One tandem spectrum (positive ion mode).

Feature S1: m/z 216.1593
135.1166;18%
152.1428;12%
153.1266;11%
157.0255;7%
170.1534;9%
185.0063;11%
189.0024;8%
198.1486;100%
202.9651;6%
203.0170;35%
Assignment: Ion C11H22NO3+, likely [M+H]+ of C11H21NO3; structure open. (p = 0.94). Eluted at 584 s.
Annotated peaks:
  198.1486 C11H20NO2+
  170.1534 C10H20NO+
  153.1266 C10H17O+
  152.1428 C10H18N+
  135.1166 C10H15+

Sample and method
Organism or sample type: Mus musculus
Mass spectrometer: Q Exactive HF
Material: pancreatic islets
Data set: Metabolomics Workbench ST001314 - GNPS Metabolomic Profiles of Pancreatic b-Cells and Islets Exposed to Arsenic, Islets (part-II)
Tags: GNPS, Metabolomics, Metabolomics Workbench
